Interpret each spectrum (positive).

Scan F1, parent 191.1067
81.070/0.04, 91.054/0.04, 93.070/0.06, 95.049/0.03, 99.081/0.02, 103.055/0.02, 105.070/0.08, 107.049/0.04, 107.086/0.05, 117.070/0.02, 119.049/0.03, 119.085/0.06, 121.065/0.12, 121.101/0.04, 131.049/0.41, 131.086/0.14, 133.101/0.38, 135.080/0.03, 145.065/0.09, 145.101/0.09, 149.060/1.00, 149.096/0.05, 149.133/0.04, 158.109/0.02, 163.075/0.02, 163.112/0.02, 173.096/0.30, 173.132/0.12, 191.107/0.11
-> Ion formula C12H15O2+; adduct and structure open. (p = 1.00). tR 2.5 min.
Peak assignments: 91.054 C7H7+; 93.070 C7H9+ (C5H6O2 lost); 105.070 C8H9+ (C4H6O2 lost); 107.086 C8H11+ (C4H4O2 lost); 119.085 C9H11+ (C3H4O2 lost); 121.065 C8H9O+ (C4H6O lost); 131.049 C9H7O+ (C3H8O lost); 131.086 C10H11+ (C2H4O2 lost); 133.101 C10H13+ (C2H2O2 lost); 145.065 C10H9O+ (C2H6O lost); 145.101 C11H13+ (CH2O2 lost); 149.060 C9H9O2+ (C3H6 lost); 149.096 C10H13O+ (C2H2O lost); 173.096 C12H13O+ (H2O lost); 191.107 C12H15O2+ precursor

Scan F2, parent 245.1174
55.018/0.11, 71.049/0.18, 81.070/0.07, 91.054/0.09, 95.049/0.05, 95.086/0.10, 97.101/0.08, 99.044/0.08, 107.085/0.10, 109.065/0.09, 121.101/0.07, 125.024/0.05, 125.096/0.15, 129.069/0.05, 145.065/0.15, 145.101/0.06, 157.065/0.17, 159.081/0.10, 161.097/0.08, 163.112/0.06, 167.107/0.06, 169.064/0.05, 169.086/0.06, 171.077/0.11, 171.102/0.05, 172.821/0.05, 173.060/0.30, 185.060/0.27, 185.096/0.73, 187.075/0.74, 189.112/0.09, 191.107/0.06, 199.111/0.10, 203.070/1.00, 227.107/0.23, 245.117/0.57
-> Ion formula C15H17O3+; adduct and structure open. (p = 0.99). tR 2.5 min.
Peak assignments: 55.018 C3H3O+; 71.049 C4H7O+; 81.070 C6H9+; 91.054 C7H7+; 95.049 C6H7O+; 95.086 C7H11+; 97.101 C7H13+; 99.044 C5H7O2+; 107.085 C8H11+; 109.065 C7H9O+; 121.101 C9H13+; 125.024 C6H5O3+; 125.096 C8H13O+; 145.065 C10H9O+; 145.101 C11H13+; 157.065 C11H9O+ (C4H8O2 lost); 159.081 C11H11O+ (C4H6O2 lost); 161.097 C11H13O+ (C4H4O2 lost); 163.112 C11H15O+ (C4H2O2 lost); 169.064 C12H9O+ (C3H8O2 lost); 169.086 C9H13O3+ (C6H4 lost); 173.060 C11H9O2+ (C4H8O lost); 185.060 C12H9O2+ (C3H8O lost); 185.096 C13H13O+ (C2H4O2 lost); 187.075 C12H11O2+ (C3H6O lost); 191.107 C12H15O2+ (C3H2O lost); 203.070 C12H11O3+ (C3H6 lost); 227.107 C15H15O2+ (H2O lost); 245.117 C15H17O3+ precursor

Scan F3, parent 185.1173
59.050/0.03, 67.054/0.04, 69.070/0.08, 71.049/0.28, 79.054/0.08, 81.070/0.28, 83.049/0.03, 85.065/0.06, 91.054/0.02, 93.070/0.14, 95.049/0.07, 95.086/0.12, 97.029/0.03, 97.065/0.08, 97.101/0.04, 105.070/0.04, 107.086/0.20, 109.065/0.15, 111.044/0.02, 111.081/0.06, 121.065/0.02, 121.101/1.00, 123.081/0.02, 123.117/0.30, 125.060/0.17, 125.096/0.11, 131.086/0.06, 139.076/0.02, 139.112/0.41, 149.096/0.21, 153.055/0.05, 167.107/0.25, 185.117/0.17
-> Ion formula C10H17O3+; adduct and structure open. (p = 1.00). tR 2.5 min.
Peak assignments: 69.070 C5H9+; 71.049 C4H7O+; 79.054 C6H7+; 81.070 C6H9+; 85.065 C5H9O+; 93.070 C7H9+ (C3H8O3 lost); 95.049 C6H7O+ (C4H10O2 lost); 95.086 C7H11+ (C3H6O3 lost); 97.065 C6H9O+ (C4H8O2 lost); 107.086 C8H11+ (C2H6O3 lost); 109.065 C7H9O+ (C3H8O2 lost); 111.081 C7H11O+ (C3H6O2 lost); 121.101 C9H13+ (CH2O2 + H2O lost); 123.117 C9H15+ (CH2O3 lost); 125.060 C7H9O2+ (C3H8O lost); 125.096 C8H13O+ (C2H4O2 lost); 131.086 C10H11+ (3 H2O lost); 139.112 C9H15O+ (CH2O2 lost); 149.096 C10H13O+ (2 H2O lost); 167.107 C10H15O2+ (H2O lost); 185.117 C10H17O3+ precursor

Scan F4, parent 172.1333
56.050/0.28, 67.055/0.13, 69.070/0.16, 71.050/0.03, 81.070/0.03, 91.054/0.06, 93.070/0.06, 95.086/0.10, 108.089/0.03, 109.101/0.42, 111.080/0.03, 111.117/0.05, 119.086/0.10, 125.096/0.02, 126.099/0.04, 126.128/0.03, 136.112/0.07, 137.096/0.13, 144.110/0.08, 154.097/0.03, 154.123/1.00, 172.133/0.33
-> Ion formula C9H18NO2+; adduct and structure open. (p = 1.00). tR 2.5 min.
Peak assignments: 56.050 C3H6N+; 67.055 C5H7+; 69.070 C5H9+; 91.054 C7H7+ (C2H11NO2 lost); 93.070 C7H9+ (C2H9NO2 lost); 95.086 C7H11+ (C2H7NO2 lost); 109.101 C8H13+ (CH5NO2 lost); 111.117 C8H15+ (CH3NO2 lost); 119.086 C9H11+ (2 H2O + NH3 lost); 136.112 C9H14N+ (2 H2O lost); 137.096 C9H13O+ (H2O + NH3 lost); 154.123 C9H16NO+ (H2O lost); 172.133 C9H18NO2+ precursor

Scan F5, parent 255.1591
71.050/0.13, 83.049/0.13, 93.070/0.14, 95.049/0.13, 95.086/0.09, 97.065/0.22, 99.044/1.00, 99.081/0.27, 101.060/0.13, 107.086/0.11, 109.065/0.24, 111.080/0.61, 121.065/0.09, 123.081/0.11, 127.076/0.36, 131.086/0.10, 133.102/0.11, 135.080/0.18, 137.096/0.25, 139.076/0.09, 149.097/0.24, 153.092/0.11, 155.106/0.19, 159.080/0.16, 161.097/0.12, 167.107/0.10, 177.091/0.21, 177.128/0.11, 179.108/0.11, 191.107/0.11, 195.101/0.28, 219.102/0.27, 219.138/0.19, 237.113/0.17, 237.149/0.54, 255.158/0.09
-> Ion formula C14H23O4+; adduct and structure open. (p = 0.91). tR 2.5 min.
Peak assignments: 71.050 C4H7O+; 83.049 C5H7O+; 93.070 C7H9+; 95.049 C6H7O+; 95.086 C7H11+; 97.065 C6H9O+; 99.044 C5H7O2+; 99.081 C6H11O+; 101.060 C5H9O2+; 107.086 C8H11+; 109.065 C7H9O+; 111.080 C7H11O+; 121.065 C8H9O+; 127.076 C7H11O2+; 131.086 C10H11+; 133.102 C10H13+; 135.080 C9H11O+; 137.096 C9H13O+; 139.076 C8H11O2+; 149.097 C10H13O+; 155.106 C9H15O2+; 159.080 C11H11O+ (C3H12O3 lost); 161.097 C11H13O+ (C3H10O3 lost); 167.107 C10H15O2+ (C4H8O2 lost); 177.091 C11H13O2+ (C3H10O2 lost); 177.128 C12H17O+ (C2H6O3 lost); 179.108 C11H15O2+ (C3H8O2 lost); 191.107 C12H15O2+ (C2H8O2 lost); 195.101 C11H15O3+ (C3H8O lost); 219.138 C14H19O2+ (2 H2O lost); 237.149 C14H21O3+ (H2O lost); 255.158 C14H23O4+ precursor

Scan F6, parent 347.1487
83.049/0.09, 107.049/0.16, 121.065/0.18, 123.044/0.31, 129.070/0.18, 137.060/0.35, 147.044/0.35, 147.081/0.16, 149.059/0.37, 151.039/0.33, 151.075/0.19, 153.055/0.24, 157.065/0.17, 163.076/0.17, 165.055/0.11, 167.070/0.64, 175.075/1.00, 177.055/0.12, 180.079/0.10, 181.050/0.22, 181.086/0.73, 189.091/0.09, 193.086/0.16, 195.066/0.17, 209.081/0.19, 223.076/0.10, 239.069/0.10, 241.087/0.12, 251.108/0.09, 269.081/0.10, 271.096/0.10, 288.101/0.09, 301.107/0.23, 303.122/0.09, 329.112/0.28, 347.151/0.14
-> Likely formula C19H22O6 ([M+H]+, ion C19H23O6+). (p = 0.94). tR 2.5 min.
Peak assignments: 83.049 C5H7O+; 107.049 C7H7O+; 121.065 C8H9O+; 123.044 C7H7O2+; 129.070 C10H9+; 137.060 C8H9O2+; 147.044 C9H7O2+; 147.081 C10H11O+; 149.059 C9H9O2+; 151.039 C8H7O3+; 151.075 C9H11O2+; 153.055 C8H9O3+; 157.065 C11H9O+; 163.076 C10H11O2+; 165.055 C9H9O3+; 167.070 C9H11O3+; 175.075 C11H11O2+; 177.055 C10H9O3+; 180.079 C10H12O3+•; 181.050 C9H9O4+; 181.086 C10H13O3+; 189.091 C12H13O2+; 193.086 C11H13O3+; 195.066 C10H11O4+; 209.081 C11H13O4+; 241.087 C15H13O3+; 251.108 C17H15O2+ (C2H8O4 lost); 269.081 C16H13O4+ (C3H10O2 lost); 301.107 C17H17O5+ (C2H6O lost); 347.151 C19H23O6+ precursor

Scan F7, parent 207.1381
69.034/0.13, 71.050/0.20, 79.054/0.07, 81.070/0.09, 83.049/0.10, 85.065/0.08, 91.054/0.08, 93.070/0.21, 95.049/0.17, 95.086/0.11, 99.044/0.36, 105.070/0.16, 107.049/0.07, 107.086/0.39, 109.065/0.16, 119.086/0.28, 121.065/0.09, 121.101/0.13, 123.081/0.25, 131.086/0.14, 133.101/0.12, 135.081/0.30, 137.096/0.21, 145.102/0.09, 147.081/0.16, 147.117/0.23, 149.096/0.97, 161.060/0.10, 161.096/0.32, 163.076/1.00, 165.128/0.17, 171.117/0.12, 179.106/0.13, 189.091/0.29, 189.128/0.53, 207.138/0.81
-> Ion formula C13H19O2+; adduct and structure open. (p = 1.00). tR 2.6 min.
Peak assignments: 69.034 C4H5O+; 71.050 C4H7O+; 79.054 C6H7+; 81.070 C6H9+; 83.049 C5H7O+; 85.065 C5H9O+; 91.054 C7H7+; 93.070 C7H9+; 95.049 C6H7O+; 95.086 C7H11+; 99.044 C5H7O2+; 105.070 C8H9+; 107.049 C7H7O+; 107.086 C8H11+; 109.065 C7H9O+ (C6H10O lost); 119.086 C9H11+ (C4H8O2 lost); 121.065 C8H9O+ (C5H10O lost); 121.101 C9H13+ (C4H6O2 lost); 131.086 C10H11+ (C3H8O2 lost); 133.101 C10H13+ (C3H6O2 lost); 135.081 C9H11O+ (C4H8O lost); 137.096 C9H13O+ (C4H6O lost); 145.102 C11H13+ (C2H6O2 lost); 147.081 C10H11O+ (C3H8O lost); 147.117 C11H15+ (C2H4O2 lost); 149.096 C10H13O+ (C3H6O lost); 161.096 C11H13O+ (C2H6O lost); 163.076 C10H11O2+ (C3H8 lost); 165.128 C11H17O+ (C2H2O lost); 171.117 C13H15+ (2 H2O lost); 179.106 C11H15O2+ (C2H4 lost); 189.128 C13H17O+ (H2O lost); 207.138 C13H19O2+ precursor

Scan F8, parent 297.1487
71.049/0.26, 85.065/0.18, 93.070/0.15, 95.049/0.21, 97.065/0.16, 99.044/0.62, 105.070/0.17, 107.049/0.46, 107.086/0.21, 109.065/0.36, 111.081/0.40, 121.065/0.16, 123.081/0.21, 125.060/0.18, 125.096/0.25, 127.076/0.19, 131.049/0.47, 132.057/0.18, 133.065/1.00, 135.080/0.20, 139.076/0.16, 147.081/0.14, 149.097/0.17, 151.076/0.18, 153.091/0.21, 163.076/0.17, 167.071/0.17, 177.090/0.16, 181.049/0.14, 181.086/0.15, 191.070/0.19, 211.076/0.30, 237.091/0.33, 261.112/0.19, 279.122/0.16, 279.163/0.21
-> Ion formula C19H21O3+; adduct and structure open. (p = 0.99). tR 2.6 min.
Peak assignments: 71.049 C4H7O+; 85.065 C5H9O+; 93.070 C7H9+; 95.049 C6H7O+; 97.065 C6H9O+; 99.044 C5H7O2+; 105.070 C8H9+; 107.049 C7H7O+; 107.086 C8H11+; 109.065 C7H9O+; 111.081 C7H11O+; 121.065 C8H9O+; 125.060 C7H9O2+; 125.096 C8H13O+; 127.076 C7H11O2+; 131.049 C9H7O+; 132.057 C9H8O+•; 133.065 C9H9O+; 135.080 C9H11O+; 139.076 C8H11O2+; 147.081 C10H11O+; 149.097 C10H13O+; 151.076 C9H11O2+; 153.091 C9H13O2+; 163.076 C10H11O2+; 167.071 C9H11O3+; 181.086 C10H13O3+; 191.070 C11H11O3+; 211.076 C14H11O2+ (C5H10O lost); 237.091 C16H13O2+ (C3H8O lost)

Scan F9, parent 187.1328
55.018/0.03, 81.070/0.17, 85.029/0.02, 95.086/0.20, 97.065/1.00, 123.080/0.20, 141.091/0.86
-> Ion formula C10H19O3+; adduct and structure open. (p = 1.00). tR 2.6 min.
Peak assignments: 81.070 C6H9+; 95.086 C7H11+ (C3H8O3 lost); 97.065 C6H9O+ (C4H10O2 lost); 141.091 C8H13O2+ (C2H6O lost)

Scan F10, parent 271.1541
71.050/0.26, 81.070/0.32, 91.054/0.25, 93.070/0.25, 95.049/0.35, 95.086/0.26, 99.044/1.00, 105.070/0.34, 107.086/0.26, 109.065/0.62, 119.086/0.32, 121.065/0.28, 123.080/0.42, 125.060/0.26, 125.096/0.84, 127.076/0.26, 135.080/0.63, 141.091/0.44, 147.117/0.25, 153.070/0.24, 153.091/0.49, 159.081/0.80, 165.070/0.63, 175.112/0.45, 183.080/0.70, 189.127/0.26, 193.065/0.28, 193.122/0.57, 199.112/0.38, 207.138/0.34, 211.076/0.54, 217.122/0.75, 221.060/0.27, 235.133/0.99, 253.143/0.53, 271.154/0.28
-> Likely formula C14H22O5 ([M+H]+, ion C14H23O5+). (p = 0.80). tR 2.6 min.
Peak assignments: 71.050 C4H7O+; 81.070 C6H9+; 91.054 C7H7+; 93.070 C7H9+; 95.049 C6H7O+; 95.086 C7H11+; 99.044 C5H7O2+; 105.070 C8H9+; 107.086 C8H11+; 109.065 C7H9O+; 119.086 C9H11+; 121.065 C8H9O+; 125.060 C7H9O2+; 125.096 C8H13O+; 127.076 C7H11O2+; 135.080 C9H11O+; 141.091 C8H13O2+; 147.117 C11H15+; 153.070 C12H9+; 153.091 C9H13O2+; 159.081 C11H11O+; 175.112 C12H15O+ (C2H8O4 lost); 183.080 C13H11O+ (CH12O4 lost); 189.127 C13H17O+ (CH6O4 lost); 193.122 C12H17O2+ (C2H6O3 lost); 199.112 C14H15O+ (H8O4 lost); 207.138 C13H19O2+ (CH2O2 + H2O lost); 217.122 C14H17O2+ (3 H2O lost); 235.133 C14H19O3+ (2 H2O lost); 253.143 C14H21O4+ (H2O lost); 271.154 C14H23O5+ precursor

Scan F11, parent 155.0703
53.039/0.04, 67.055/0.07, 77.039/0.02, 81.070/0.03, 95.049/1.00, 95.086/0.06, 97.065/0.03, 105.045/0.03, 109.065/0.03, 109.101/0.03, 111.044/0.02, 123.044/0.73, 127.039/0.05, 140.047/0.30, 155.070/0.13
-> Likely formula C8H10O3 ([M+H]+, ion C8H11O3+). (p = 0.96). tR 2.6 min.
Peak assignments: 67.055 C5H7+ (C3H4O3 lost); 95.049 C6H7O+ (C2H4O2 lost); 123.044 C7H7O2+ (CH4O lost); 127.039 C6H7O3+ (C2H4 lost); 140.047 C7H8O3+•; 155.070 C8H11O3+ precursor
Chance of each structure for C8H10O3 [M+H]+: Syringol, COc1cccc(OC)c1O: 0.18; 2,5-Dimethoxyphenol, COc1ccc(OC)c(O)c1: 0.04; something else: 0.78

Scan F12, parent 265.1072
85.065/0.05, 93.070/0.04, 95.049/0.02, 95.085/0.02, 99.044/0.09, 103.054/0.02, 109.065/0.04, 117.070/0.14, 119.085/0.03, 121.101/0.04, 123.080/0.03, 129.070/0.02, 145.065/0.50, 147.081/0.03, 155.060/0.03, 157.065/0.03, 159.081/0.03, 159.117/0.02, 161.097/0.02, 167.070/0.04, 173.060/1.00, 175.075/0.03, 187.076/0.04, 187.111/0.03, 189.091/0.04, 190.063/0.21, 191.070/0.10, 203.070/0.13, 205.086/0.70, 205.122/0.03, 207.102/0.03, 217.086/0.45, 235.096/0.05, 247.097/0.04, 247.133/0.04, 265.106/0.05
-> Ion formula C14H17O5+; adduct and structure open. (p = 1.00). tR 2.6 min.
Peak assignments: 85.065 C5H9O+; 93.070 C7H9+; 99.044 C5H7O2+; 117.070 C9H9+; 145.065 C10H9O+; 173.060 C11H9O2+ (C3H8O3 lost); 187.076 C12H11O2+ (C2H6O3 lost); 190.063 C11H10O3+•; 191.070 C11H11O3+ (C3H6O2 lost); 203.070 C12H11O3+ (C2H6O2 lost); 205.086 C12H13O3+ (C2H4O2 lost); 217.086 C13H13O3+ (CH4O2 lost); 235.096 C13H15O4+ (CH2O lost); 265.106 C14H17O5+ precursor

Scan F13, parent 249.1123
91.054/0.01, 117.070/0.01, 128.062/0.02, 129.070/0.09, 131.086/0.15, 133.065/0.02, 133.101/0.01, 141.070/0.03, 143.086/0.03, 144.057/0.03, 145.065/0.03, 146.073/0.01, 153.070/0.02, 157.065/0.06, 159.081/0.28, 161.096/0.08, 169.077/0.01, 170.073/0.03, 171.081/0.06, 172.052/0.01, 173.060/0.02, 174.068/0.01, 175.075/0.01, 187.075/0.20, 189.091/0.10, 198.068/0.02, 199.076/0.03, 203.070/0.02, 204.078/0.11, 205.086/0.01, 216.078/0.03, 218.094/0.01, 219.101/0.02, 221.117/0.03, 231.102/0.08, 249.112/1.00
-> Ion formula C14H17O4+; adduct and structure open. (p = 1.00). tR 2.6 min.
Peak assignments: 91.054 C7H7+; 117.070 C9H9+; 129.070 C10H9+; 131.086 C10H11+; 133.065 C9H9O+; 133.101 C10H13+; 141.070 C11H9+; 143.086 C11H11+; 144.057 C10H8O+•; 145.065 C10H9O+; 153.070 C12H9+ (C2H8O4 lost); 157.065 C11H9O+ (C3H8O3 lost); 159.081 C11H11O+ (C3H6O3 lost); 161.096 C11H13O+ (C3H4O3 lost); 170.073 C12H10O+•; 171.081 C12H11O+ (C2H6O3 lost); 173.060 C11H9O2+ (C3H8O2 lost); 175.075 C11H11O2+ (C3H6O2 lost); 187.075 C12H11O2+ (C2H6O2 lost); 189.091 C12H13O2+ (C2H4O2 lost); 199.076 C13H11O2+ (CH6O2 lost); 203.070 C12H11O3+ (C2H6O lost); 204.078 C12H12O3+•; 205.086 C12H13O3+ (C2H4O lost); 216.078 C13H12O3+•; 219.101 C13H15O3+ (CH2O lost); 221.117 C13H17O3+ (CO lost); 231.102 C14H15O3+ (H2O lost); 249.112 C14H17O4+ precursor

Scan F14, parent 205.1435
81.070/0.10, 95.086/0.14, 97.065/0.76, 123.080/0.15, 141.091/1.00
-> Likely formula C10H20O4 ([M+H]+, ion C10H21O4+). (p = 0.99). tR 2.6 min.
Peak assignments: 81.070 C6H9+; 95.086 C7H11+; 97.065 C6H9O+; 141.091 C8H13O2+ (C2H8O2 lost)

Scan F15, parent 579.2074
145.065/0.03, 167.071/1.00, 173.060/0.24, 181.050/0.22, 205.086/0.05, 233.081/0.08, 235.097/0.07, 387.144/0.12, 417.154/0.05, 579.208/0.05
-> Ion formula C28H35O13+; adduct and structure open. Likely class: Lignan glycosides. (p = 1.00). tR 2.6 min.
Peak assignments: 167.071 C9H11O3+; 173.060 C11H9O2+; 181.050 C9H9O4+; 205.086 C12H13O3+; 233.081 C13H13O4+; 235.097 C13H15O4+; 387.144 C21H23O7+; 417.154 C22H25O8+; 579.208 C28H35O13+ precursor

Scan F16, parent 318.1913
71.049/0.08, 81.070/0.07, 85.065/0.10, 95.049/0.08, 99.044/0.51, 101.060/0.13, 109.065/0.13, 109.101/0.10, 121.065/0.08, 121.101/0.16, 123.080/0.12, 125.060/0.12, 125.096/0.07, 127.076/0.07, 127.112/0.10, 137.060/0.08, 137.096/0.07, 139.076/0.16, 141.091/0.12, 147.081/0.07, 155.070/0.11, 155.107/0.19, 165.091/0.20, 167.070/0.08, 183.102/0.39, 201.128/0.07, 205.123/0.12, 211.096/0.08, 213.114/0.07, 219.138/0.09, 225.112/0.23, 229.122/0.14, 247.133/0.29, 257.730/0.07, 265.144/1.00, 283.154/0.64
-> Likely formula C15H24O6 ([M+NH4]+, ion C15H28NO6+). (p = 0.95). tR 2.6 min.
Peak assignments: 71.049 C4H7O+; 81.070 C6H9+; 85.065 C5H9O+; 95.049 C6H7O+; 99.044 C5H7O2+; 101.060 C5H9O2+; 109.065 C7H9O+; 109.101 C8H13+; 121.065 C8H9O+; 121.101 C9H13+; 125.060 C7H9O2+; 125.096 C8H13O+; 127.076 C7H11O2+; 127.112 C8H15O+; 137.060 C8H9O2+; 137.096 C9H13O+; 139.076 C8H11O2+; 141.091 C8H13O2+; 147.081 C10H11O+; 155.070 C8H11O3+; 155.107 C9H15O2+; 165.091 C10H13O2+; 167.070 C9H11O3+; 183.102 C10H15O3+; 201.128 C14H17O+; 205.123 C13H17O2+; 219.138 C14H19O2+ (CH9NO4 lost); 225.112 C12H17O4+ (C3H11NO2 lost); 229.122 C15H17O2+ (H11NO4 lost); 247.133 C15H19O3+ (H9NO3 lost); 265.144 C15H21O4+ (2 H2O + NH3 lost); 283.154 C15H23O5+ (H2O + NH3 lost)

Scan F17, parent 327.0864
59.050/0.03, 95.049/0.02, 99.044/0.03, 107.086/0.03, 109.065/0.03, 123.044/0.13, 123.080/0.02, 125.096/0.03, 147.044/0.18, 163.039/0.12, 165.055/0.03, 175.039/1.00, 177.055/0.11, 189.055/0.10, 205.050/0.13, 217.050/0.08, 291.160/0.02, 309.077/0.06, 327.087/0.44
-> Ion formula C18H15O6+; adduct and structure open. Likely class: Flavonoids. (p = 1.00). tR 2.6 min.
Peak assignments: 123.044 C7H7O2+; 147.044 C9H7O2+; 163.039 C9H7O3+; 175.039 C10H7O3+; 177.055 C10H9O3+; 189.055 C11H9O3+; 205.050 C11H9O4+; 217.050 C12H9O4+; 309.077 C18H13O5+ (H2O lost); 327.087 C18H15O6+ precursor

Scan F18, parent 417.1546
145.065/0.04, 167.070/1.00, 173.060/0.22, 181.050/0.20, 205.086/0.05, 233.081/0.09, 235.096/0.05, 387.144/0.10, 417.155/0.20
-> Ion formula C22H25O8+; adduct and structure open. Likely class: Furanoid lignans. (p = 0.99). tR 2.6 min.
Peak assignments: 145.065 C10H9O+; 167.070 C9H11O3+; 173.060 C11H9O2+; 181.050 C9H9O4+; 205.086 C12H13O3+; 233.081 C13H13O4+; 235.096 C13H15O4+; 387.144 C21H23O7+ (CH2O lost); 417.155 C22H25O8+ precursor

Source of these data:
Organism or sample type: Homo sapiens
Instrument: Q Exactive
Sample: material: skin swab
Title: Pharm vs Control Skin study
